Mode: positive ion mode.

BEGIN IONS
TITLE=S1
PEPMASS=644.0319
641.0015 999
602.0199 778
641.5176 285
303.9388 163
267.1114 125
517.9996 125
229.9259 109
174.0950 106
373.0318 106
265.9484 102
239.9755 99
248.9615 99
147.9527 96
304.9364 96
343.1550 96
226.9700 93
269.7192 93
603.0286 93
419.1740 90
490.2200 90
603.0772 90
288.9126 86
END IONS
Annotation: Unassigned. It comes off at 205 s.

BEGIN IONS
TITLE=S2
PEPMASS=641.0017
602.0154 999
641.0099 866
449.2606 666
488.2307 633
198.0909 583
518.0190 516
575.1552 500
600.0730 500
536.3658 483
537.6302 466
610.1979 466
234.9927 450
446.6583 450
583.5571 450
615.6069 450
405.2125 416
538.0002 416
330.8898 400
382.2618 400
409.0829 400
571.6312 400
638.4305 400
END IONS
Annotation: Not annotated. It comes off at 314 s.

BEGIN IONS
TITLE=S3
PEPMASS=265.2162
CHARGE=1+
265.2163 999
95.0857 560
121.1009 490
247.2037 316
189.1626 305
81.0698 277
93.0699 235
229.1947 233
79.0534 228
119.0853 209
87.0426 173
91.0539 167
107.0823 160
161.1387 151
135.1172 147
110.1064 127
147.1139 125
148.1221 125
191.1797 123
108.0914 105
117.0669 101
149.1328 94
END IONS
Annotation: The ion is C17H29O2+. It comes off at 325 s.
Annotated peaks: 265.2163 = C17H29O2+ (precursor) | 247.2037 = C17H27O+ (loss of H2O) | 229.1947 = C17H25+ (loss of 2 H2O) | 191.1797 = C14H23+ (loss of C3H6O2) | 189.1626 = C14H21+ (loss of C3H8O2) | 149.1328 = C11H17+ | 135.1172 = C10H15+ | 121.1009 = C9H13+ | 119.0853 = C9H11+ | 95.0857 = C7H11+ | 93.0699 = C7H9+ | 91.0539 = C7H7+ | 81.0698 = C6H9+ | 79.0534 = C6H7+

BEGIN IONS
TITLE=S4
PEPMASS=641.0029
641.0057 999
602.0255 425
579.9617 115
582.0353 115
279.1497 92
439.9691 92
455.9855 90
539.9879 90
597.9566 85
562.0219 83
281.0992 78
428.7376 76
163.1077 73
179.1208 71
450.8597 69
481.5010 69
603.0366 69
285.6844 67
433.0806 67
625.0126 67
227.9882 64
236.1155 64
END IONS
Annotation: No confident match or formula. It comes off at 172 s.

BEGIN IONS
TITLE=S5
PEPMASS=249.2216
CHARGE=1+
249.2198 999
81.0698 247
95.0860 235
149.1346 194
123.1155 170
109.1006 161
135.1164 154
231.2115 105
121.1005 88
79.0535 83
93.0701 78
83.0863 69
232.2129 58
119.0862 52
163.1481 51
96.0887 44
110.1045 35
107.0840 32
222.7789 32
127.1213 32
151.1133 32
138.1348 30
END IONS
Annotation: The ion is C17H29O+. It comes off at 304 s.
Annotated peaks: 249.2198 = C17H29O+ (precursor) | 231.2115 = C17H27+ (loss of H2O) | 163.1481 = C12H19+ (loss of C5H10O) | 135.1164 = C10H15+ | 123.1155 = C9H15+ | 121.1005 = C9H13+ | 119.0862 = C9H11+ | 109.1006 = C8H13+ | 95.0860 = C7H11+ | 93.0701 = C7H9+ | 83.0863 = C6H11+ | 81.0698 = C6H9+ | 79.0535 = C6H7+

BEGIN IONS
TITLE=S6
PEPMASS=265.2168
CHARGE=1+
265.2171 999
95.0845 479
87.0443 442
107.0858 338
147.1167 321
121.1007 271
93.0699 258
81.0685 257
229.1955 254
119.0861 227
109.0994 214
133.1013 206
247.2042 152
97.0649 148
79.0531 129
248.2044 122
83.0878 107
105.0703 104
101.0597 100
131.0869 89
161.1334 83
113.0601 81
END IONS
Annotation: The ion is C17H29O2+. It comes off at 293 s.
Annotated peaks: 265.2171 = C17H29O2+ (precursor) | 247.2042 = C17H27O+ (loss of H2O) | 229.1955 = C17H25+ (loss of 2 H2O) | 161.1334 = C12H17+ | 147.1167 = C11H15+ | 133.1013 = C10H13+ | 121.1007 = C9H13+ | 119.0861 = C9H11+ | 113.0601 = C6H9O2+ | 107.0858 = C8H11+ | 105.0703 = C8H9+ | 101.0597 = C5H9O2+ | 97.0649 = C6H9O+ | 95.0845 = C7H11+ | 93.0699 = C7H9+ | 87.0443 = C4H7O2+ | 81.0685 = C6H9+ | 79.0531 = C6H7+

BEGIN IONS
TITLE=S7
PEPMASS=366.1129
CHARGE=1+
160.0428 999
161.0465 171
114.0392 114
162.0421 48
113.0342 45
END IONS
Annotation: Likely formula C16H19N3O5S ([M+H]+, ion C16H20N3O5S+). It comes off at 132 s.
Annotated peaks: 160.0428 = C6H10NO2S+ | 113.0342 = C4H5N2O2+
Ranked candidates for C16H19N3O5S [M+H]+: Amoxicillin, CC1(C)SC2C(NC(=O)C(N)c3ccc(O)cc3)C(=O)N2C1C(=O)O, p=0.10 | amoxicillin diketopiperazine, CC1(C)SC(C2NC(=O)C(c3ccc(O)cc3)NC2=O)NC1C(=O)O, p=0.05 | not listed, p=0.85

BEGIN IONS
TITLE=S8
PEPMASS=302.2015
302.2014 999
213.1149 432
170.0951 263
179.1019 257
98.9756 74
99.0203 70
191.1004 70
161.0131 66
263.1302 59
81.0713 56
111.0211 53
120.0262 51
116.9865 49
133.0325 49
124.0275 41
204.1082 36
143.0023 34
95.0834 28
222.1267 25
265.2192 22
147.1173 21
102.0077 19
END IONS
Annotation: Not annotated. It comes off at 293 s.

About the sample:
Source: Homo sapiens
Acquired on: impact
Preparation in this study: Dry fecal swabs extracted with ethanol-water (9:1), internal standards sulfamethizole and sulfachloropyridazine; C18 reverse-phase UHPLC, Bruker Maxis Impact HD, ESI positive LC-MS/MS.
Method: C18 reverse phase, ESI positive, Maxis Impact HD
Material: feces
Clinical group: healthy
Time: day 6
Extract: ethanol-water (9:1)
Project: Malawi Legume Study
